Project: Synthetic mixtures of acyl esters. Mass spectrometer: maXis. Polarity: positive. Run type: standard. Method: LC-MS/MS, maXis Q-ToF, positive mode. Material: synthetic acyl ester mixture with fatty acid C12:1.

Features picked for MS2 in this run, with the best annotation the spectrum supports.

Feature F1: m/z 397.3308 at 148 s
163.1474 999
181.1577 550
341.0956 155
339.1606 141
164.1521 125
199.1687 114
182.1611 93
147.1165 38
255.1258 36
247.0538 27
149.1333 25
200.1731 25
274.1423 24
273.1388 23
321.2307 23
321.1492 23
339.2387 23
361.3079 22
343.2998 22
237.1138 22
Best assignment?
The ion is C24H45O4+.
Peak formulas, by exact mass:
199.1687 = C12H23O2+
181.1577 = C12H21O+
163.1474 = C12H19+

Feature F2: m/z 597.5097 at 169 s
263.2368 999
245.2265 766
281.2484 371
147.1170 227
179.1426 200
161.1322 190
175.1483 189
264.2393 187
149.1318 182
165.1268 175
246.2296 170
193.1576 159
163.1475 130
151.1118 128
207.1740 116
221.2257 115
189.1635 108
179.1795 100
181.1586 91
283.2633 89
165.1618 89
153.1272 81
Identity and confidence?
The ion is C36H69O6+. Likely class: Fatty Acyls.
Peak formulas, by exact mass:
283.2633 = C18H35O2+
263.2368 = C18H31O+
245.2265 = C18H29+
221.2257 = C16H29+
207.1740 = C14H23O+
193.1576 = C13H21O+
189.1635 = C14H21+
181.1586 = C12H21O+
179.1795 = C13H23+
179.1426 = C12H19O+
175.1483 = C13H19+
165.1268 = C11H17O+
163.1475 = C12H19+
161.1322 = C12H17+
153.1272 = C10H17O+
151.1118 = C10H15O+
149.1318 = C11H17+
147.1170 = C11H15+

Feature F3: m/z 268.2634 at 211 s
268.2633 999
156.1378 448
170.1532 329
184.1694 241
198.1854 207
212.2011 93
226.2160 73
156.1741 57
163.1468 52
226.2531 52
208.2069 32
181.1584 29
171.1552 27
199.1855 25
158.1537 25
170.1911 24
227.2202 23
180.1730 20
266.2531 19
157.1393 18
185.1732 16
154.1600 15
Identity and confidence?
C17H34NO+; most likely C17H33NO as [M+H]+. No structure assigned.
Peak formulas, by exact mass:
268.2633 = C17H34NO+ precursor
226.2531 = C15H32N+ (loss of C2H2O)
226.2160 = C14H28NO+ (loss of C3H6)
212.2011 = C13H26NO+ (loss of C4H8)
198.1854 = C12H24NO+ (loss of C5H10)
184.1694 = C11H22NO+ (loss of C6H12)
181.1584 = C12H21O+ (loss of C5H13N)
170.1532 = C10H20NO+ (loss of C7H14)
158.1537 = C9H20NO+
156.1741 = C10H22N+
156.1378 = C9H18NO+

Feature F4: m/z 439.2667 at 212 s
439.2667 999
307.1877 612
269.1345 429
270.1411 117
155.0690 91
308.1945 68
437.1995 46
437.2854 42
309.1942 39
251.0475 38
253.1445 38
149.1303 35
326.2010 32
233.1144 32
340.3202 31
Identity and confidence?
C22H40NaO7+; most likely C22H40O7 as [M+Na]+. No structure assigned.
Peak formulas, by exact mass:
439.2667 = C22H40NaO7+ precursor
307.1877 = C16H28NaO4+
269.1345 = C12H22NaO5+
233.1144 = C12H18NaO3+
155.0690 = C8H11O3+

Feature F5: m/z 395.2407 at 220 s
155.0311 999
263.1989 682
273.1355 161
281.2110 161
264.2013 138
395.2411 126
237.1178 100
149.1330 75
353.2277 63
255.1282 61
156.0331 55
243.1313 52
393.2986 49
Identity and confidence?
C20H36NaO6+; most likely C20H36O6 as [M+Na]+. No structure assigned.
Peak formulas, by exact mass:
395.2411 = C20H36NaO6+ precursor
353.2277 = C18H34NaO5+ (loss of C2H2O)
281.2110 = C17H29O3+
263.1989 = C17H27O2+
155.0311 = C5H8NaO4+
